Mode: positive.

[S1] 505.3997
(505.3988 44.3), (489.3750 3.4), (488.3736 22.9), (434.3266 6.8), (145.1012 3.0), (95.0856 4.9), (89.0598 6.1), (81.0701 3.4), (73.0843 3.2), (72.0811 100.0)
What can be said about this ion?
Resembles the [M+H]+ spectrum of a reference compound (CC(CCC(=O)O)C1CCC2C3C(O)CC4CC(NCCCCN)CCC4(C)C3CCC12C, m/z 463.3894); the precursor differs by +C2H2O. Likely C30H52N2O4, observed as [M+H]+. The scaffold is a hypothesis. tR 4.8 min.
Peak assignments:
- m/z 72.0811 C4H10N+
- m/z 81.0701 C6H9+
- m/z 95.0856 C7H11+
- m/z 145.1012 C11H13+
- m/z 434.3266 C26H44NO4+ (loss of C4H9N)
- m/z 488.3736 C30H50NO4+ (loss of NH3)
- m/z 505.3988 C30H53N2O4+ (precursor)

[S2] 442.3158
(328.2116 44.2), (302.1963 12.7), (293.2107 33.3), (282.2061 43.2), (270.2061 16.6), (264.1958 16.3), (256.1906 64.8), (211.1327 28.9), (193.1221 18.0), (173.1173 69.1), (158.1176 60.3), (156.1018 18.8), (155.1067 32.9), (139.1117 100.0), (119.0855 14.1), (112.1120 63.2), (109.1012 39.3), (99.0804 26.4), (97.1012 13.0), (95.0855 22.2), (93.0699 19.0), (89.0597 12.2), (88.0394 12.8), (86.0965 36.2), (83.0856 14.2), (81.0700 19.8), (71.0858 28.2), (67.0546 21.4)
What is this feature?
The ion is C24H44NO6+. Class: Carboxylic acids and derivatives. tR 4.8 min.
Peak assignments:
- m/z 67.0546 C5H7+
- m/z 71.0858 C5H11+
- m/z 81.0700 C6H9+
- m/z 83.0856 C6H11+
- m/z 86.0965 C5H12N+
- m/z 88.0394 C3H6NO2+
- m/z 93.0699 C7H9+
- m/z 95.0855 C7H11+
- m/z 97.1012 C7H13+
- m/z 99.0804 C6H11O+
- m/z 109.1012 C8H13+
- m/z 112.1120 C7H14N+
- m/z 119.0855 C9H11+
- m/z 139.1117 C9H15O+
- m/z 155.1067 C9H15O2+
- m/z 156.1018 C8H14NO2+
- m/z 158.1176 C8H16NO2+
- m/z 173.1173 C9H17O3+
- m/z 193.1221 C12H17O2+
- m/z 211.1327 C12H19O3+
- m/z 256.1906 C14H26NO3+
- m/z 264.1958 C16H26NO2+
- m/z 270.2061 C15H28NO3+
- m/z 282.2061 C16H28NO3+
- m/z 293.2107 C18H29O3+
- m/z 302.1963 C15H28NO5+
- m/z 328.2116 C17H30NO5+

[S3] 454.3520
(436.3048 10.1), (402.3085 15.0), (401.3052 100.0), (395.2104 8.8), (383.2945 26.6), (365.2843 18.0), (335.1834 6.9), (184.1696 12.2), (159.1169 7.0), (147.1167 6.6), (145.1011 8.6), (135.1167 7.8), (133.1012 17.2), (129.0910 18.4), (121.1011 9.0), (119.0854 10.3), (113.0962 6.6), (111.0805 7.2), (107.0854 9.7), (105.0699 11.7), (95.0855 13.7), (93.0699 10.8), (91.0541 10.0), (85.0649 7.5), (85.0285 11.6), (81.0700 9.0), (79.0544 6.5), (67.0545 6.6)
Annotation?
The ion is C26H48NO5+. Class: Steroids and steroid derivatives. tR 4.8 min.
Peak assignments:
- m/z 67.0545 C5H7+
- m/z 79.0544 C6H7+
- m/z 81.0700 C6H9+
- m/z 85.0285 C4H5O2+
- m/z 85.0649 C5H9O+
- m/z 91.0541 C7H7+
- m/z 93.0699 C7H9+
- m/z 95.0855 C7H11+
- m/z 105.0699 C8H9+
- m/z 107.0854 C8H11+
- m/z 111.0805 C7H11O+
- m/z 113.0962 C7H13O+
- m/z 119.0854 C9H11+
- m/z 121.1011 C9H13+
- m/z 129.0910 C7H13O2+
- m/z 135.1167 C10H15+
- m/z 145.1011 C11H13+
- m/z 147.1167 C11H15+
- m/z 159.1169 C12H15+
- m/z 184.1696 C11H22NO+
- m/z 365.2843 C26H37O+ (loss of H11NO4)
- m/z 383.2945 C26H39O2+ (loss of H9NO3)
- m/z 401.3052 C26H41O3+ (loss of 2 H2O + NH3)

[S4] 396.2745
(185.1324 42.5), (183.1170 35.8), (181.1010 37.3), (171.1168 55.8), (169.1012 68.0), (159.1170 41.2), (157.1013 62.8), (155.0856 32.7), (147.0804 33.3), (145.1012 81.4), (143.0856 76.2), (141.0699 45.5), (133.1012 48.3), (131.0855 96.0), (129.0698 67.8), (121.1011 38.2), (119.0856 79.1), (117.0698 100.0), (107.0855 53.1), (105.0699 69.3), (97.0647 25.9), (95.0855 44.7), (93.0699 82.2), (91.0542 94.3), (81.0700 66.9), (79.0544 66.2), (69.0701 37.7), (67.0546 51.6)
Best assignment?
Likely formula C22H34O5 ([M+NH4]+, ion C22H38NO5+). tR 4.8 min.
Peak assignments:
- m/z 67.0546 C5H7+
- m/z 69.0701 C5H9+
- m/z 79.0544 C6H7+
- m/z 81.0700 C6H9+
- m/z 91.0542 C7H7+
- m/z 93.0699 C7H9+
- m/z 95.0855 C7H11+
- m/z 97.0647 C6H9O+
- m/z 105.0699 C8H9+
- m/z 107.0855 C8H11+
- m/z 117.0698 C9H9+
- m/z 119.0856 C9H11+
- m/z 121.1011 C9H13+
- m/z 129.0698 C10H9+
- m/z 131.0855 C10H11+
- m/z 141.0699 C11H9+
- m/z 143.0856 C11H11+
- m/z 145.1012 C11H13+
- m/z 147.0804 C10H11O+
- m/z 155.0856 C12H11+
- m/z 157.1013 C12H13+
- m/z 159.1170 C12H15+
- m/z 169.1012 C13H13+
- m/z 171.1168 C13H15+
- m/z 181.1010 C14H13+
- m/z 183.1170 C14H15+
- m/z 185.1324 C14H17+

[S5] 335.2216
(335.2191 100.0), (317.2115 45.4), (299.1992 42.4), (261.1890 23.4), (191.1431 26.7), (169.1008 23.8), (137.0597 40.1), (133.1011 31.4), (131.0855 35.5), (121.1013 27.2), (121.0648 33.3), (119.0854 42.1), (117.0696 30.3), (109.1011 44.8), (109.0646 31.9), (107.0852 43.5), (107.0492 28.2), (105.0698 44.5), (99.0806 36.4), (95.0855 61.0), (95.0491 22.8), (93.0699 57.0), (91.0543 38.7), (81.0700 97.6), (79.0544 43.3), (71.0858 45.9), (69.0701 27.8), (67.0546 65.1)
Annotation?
Unassigned. tR 4.8 min.

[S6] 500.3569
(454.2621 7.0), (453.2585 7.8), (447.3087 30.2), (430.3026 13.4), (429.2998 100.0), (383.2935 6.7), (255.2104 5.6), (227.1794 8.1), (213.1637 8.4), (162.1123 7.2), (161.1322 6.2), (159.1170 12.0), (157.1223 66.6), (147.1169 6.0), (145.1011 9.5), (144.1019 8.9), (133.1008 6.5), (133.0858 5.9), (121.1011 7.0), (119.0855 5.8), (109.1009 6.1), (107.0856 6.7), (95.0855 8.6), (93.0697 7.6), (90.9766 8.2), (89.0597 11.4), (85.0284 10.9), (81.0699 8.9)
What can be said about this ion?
The ion is C27H50NO7+. Class: Steroids and steroid derivatives. tR 4.8 min.
Peak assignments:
- m/z 81.0699 C6H9+
- m/z 85.0284 C4H5O2+
- m/z 93.0697 C7H9+
- m/z 95.0855 C7H11+
- m/z 107.0856 C8H11+
- m/z 109.1009 C8H13+
- m/z 119.0855 C9H11+
- m/z 121.1011 C9H13+
- m/z 145.1011 C11H13+
- m/z 147.1169 C11H15+
- m/z 157.1223 C9H17O2+
- m/z 159.1170 C12H15+
- m/z 161.1322 C12H17+
- m/z 162.1123 C7H16NO3+
- m/z 213.1637 C16H21+
- m/z 227.1794 C17H23+
- m/z 255.2104 C19H27+
- m/z 383.2935 C26H39O2+
- m/z 429.2998 C27H41O4+ (loss of H9NO3)
- m/z 447.3087 C27H43O5+ (loss of 2 H2O + NH3)

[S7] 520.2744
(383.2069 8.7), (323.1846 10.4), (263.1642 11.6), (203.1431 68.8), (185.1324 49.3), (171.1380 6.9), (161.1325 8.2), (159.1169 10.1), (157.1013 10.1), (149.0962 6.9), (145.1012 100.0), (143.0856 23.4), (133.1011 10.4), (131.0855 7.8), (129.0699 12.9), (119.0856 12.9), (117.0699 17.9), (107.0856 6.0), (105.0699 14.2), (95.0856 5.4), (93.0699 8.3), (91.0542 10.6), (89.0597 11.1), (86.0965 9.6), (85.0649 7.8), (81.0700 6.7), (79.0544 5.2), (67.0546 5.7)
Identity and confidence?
Likely formula C24H38O11 ([M+NH4]+, ion C24H42NO11+). tR 4.8 min.
Peak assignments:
- m/z 67.0546 C5H7+
- m/z 79.0544 C6H7+
- m/z 81.0700 C6H9+
- m/z 85.0649 C5H9O+
- m/z 89.0597 C4H9O2+
- m/z 91.0542 C7H7+
- m/z 93.0699 C7H9+
- m/z 95.0856 C7H11+
- m/z 105.0699 C8H9+
- m/z 107.0856 C8H11+
- m/z 117.0699 C9H9+
- m/z 119.0856 C9H11+
- m/z 129.0699 C10H9+
- m/z 131.0855 C10H11+
- m/z 143.0856 C11H11+
- m/z 145.1012 C11H13+
- m/z 149.0962 C10H13O+
- m/z 157.1013 C12H13+
- m/z 159.1169 C12H15+
- m/z 161.1325 C12H17+
- m/z 171.1380 C10H19O2+
- m/z 185.1324 C14H17+
- m/z 203.1431 C14H19O+
- m/z 263.1642 C16H23O3+
- m/z 323.1846 C18H27O5+
- m/z 383.2069 C20H31O7+

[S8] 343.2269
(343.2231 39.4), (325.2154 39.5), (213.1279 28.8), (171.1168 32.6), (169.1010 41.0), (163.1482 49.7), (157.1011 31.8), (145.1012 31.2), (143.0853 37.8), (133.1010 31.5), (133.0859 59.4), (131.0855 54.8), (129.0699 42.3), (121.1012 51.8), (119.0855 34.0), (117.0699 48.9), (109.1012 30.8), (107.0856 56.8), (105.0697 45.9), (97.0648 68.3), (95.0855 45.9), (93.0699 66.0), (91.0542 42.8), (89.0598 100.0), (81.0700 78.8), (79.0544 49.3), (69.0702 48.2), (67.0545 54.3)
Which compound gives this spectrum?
The ion is C22H31O3+. tR 4.8 min.
Ranked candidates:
- Iloprost, CC#CCC(C)C(O)C=CC1C(O)CC2CC(=CCCCC(=O)O)CC21 as [M+H-H2O]+, p=0.28
- CCC1OC1CC=CCC=CCC=CCC=CC=CC1CCC(=O)O1 as [M+H]+, p=0.06
- not listed, p=0.66
Peak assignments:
- m/z 67.0545 C5H7+
- m/z 69.0702 C5H9+
- m/z 79.0544 C6H7+
- m/z 81.0700 C6H9+
- m/z 91.0542 C7H7+
- m/z 93.0699 C7H9+
- m/z 95.0855 C7H11+
- m/z 97.0648 C6H9O+
- m/z 105.0697 C8H9+
- m/z 107.0856 C8H11+
- m/z 109.1012 C8H13+
- m/z 117.0699 C9H9+
- m/z 119.0855 C9H11+
- m/z 121.1012 C9H13+
- m/z 129.0699 C10H9+
- m/z 131.0855 C10H11+
- m/z 143.0853 C11H11+
- m/z 145.1012 C11H13+
- m/z 157.1011 C12H13+
- m/z 163.1482 C12H19+
- m/z 169.1010 C13H13+
- m/z 171.1168 C13H15+
- m/z 213.1279 C15H17O+
- m/z 325.2154 C22H29O2+ (loss of H2O)
- m/z 343.2231 C22H31O3+ (precursor)

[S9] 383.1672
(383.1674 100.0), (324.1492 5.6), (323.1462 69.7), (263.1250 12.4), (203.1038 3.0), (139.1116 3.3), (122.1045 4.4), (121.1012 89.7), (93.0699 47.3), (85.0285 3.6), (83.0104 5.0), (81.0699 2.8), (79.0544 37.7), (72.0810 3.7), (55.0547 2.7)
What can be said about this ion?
Likely formula C17H28O8 ([M+Na]+, ion C17H28NaO8+). Class: Carboxylic acids and derivatives. tR 4.8 min.
Ranked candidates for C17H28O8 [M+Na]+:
- 4,6,8-triacetyloxynonan-2-yl acetate, CC(=O)OC(C)CC(CC(CC(C)OC(C)=O)OC(C)=O)OC(C)=O, p=0.06
- [(2R,3R,4R,5S)-3,4,5-triacetyloxynonan-2-yl] acetate, CCCCC(OC(C)=O)C(OC(C)=O)C(OC(C)=O)C(C)OC(C)=O, p=0.04
- not listed, p=0.90
Peak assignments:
- m/z 79.0544 C6H7+
- m/z 83.0104 C2H4NaO2+
- m/z 85.0285 C4H5O2+
- m/z 93.0699 C7H9+
- m/z 121.1012 C9H13+
- m/z 263.1250 C13H20NaO4+
- m/z 323.1462 C15H24NaO6+ (loss of C2H4O2)
- m/z 383.1674 C17H28NaO8+ (precursor)

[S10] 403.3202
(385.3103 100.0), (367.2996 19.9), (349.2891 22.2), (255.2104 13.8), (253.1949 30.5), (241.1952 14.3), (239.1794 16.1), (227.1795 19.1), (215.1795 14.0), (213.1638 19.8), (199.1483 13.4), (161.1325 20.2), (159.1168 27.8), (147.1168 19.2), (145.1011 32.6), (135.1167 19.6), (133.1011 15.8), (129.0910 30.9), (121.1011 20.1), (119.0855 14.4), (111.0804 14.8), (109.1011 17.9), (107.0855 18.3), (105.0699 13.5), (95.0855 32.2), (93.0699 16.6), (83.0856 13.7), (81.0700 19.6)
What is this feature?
The ion is C26H43O3+. Class: Steroids and steroid derivatives. tR 4.8 min.
Peak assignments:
- m/z 81.0700 C6H9+
- m/z 83.0856 C6H11+
- m/z 93.0699 C7H9+
- m/z 95.0855 C7H11+
- m/z 105.0699 C8H9+
- m/z 107.0855 C8H11+
- m/z 109.1011 C8H13+
- m/z 111.0804 C7H11O+
- m/z 119.0855 C9H11+
- m/z 121.1011 C9H13+
- m/z 129.0910 C7H13O2+
- m/z 135.1167 C10H15+
- m/z 145.1011 C11H13+
- m/z 147.1168 C11H15+
- m/z 159.1168 C12H15+
- m/z 161.1325 C12H17+
- m/z 199.1483 C15H19+
- m/z 213.1638 C16H21+
- m/z 215.1795 C16H23+
- m/z 227.1795 C17H23+
- m/z 241.1952 C18H25+
- m/z 255.2104 C19H27+
- m/z 349.2891 C26H37+ (loss of 3 H2O)
- m/z 367.2996 C26H39O+ (loss of 2 H2O)
- m/z 385.3103 C26H41O2+ (loss of H2O)

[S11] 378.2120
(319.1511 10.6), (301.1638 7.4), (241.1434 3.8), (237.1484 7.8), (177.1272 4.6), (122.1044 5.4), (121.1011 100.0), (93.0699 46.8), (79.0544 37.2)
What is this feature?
Likely formula C17H28O8 ([M+NH4]+, ion C17H32NO8+). Class: Carboxylic acids and derivatives. tR 4.8 min.
Ranked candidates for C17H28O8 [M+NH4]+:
- 4,6,8-triacetyloxynonan-2-yl acetate, CC(=O)OC(C)CC(CC(CC(C)OC(C)=O)OC(C)=O)OC(C)=O, p=0.21
- [5-acetyloxy-3,3-bis(2-acetyloxyethyl)pentyl] acetate, CC(=O)OCCC(CCOC(C)=O)(CCOC(C)=O)CCOC(C)=O, p=0.14
- [(2R,3R,4R,5S)-3,4,5-triacetyloxynonan-2-yl] acetate, CCCCC(OC(C)=O)C(OC(C)=O)C(OC(C)=O)C(C)OC(C)=O, p=0.06
- not listed, p=0.59
Peak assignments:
- m/z 79.0544 C6H7+
- m/z 93.0699 C7H9+
- m/z 121.1011 C9H13+
- m/z 177.1272 C12H17O+
- m/z 237.1484 C14H21O3+
- m/z 301.1638 C15H25O6+ (loss of C2H7NO2)

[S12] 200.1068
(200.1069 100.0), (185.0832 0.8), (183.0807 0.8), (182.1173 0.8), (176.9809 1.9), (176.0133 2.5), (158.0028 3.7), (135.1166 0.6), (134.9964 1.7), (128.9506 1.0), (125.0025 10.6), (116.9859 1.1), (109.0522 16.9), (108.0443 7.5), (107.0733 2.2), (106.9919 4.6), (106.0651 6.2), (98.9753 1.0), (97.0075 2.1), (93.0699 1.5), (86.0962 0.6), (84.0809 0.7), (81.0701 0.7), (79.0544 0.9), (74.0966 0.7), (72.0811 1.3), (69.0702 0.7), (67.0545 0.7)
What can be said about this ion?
Likely formula C13H13NO ([M+H]+, ion C13H14NO+). Class: Benzene and substituted derivatives. tR 4.8 min.
Peak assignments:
- m/z 69.0702 C5H9+
- m/z 79.0544 C6H7+
- m/z 84.0809 C5H10N+
- m/z 93.0699 C7H9+
- m/z 106.0651 C7H8N+ (loss of C6H6O)
- m/z 107.0733 C7H9N+•
- m/z 108.0443 C6H6NO+ (loss of C7H8)
- m/z 109.0522 C6H7NO+•
- m/z 183.0807 C13H11O+ (loss of NH3)
- m/z 200.1069 C13H14NO+ (precursor)

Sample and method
Organism or sample type: Homo sapiens
MS platform: Q Exactive
Study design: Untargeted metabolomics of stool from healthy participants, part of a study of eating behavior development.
Method: C18 RP-UHPLC, Q Exactive, positive mode
Extract: ethanol-water (9:1)
Material: stool
Clinical group: healthy
Title: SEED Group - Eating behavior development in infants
Tags: Metabolomics
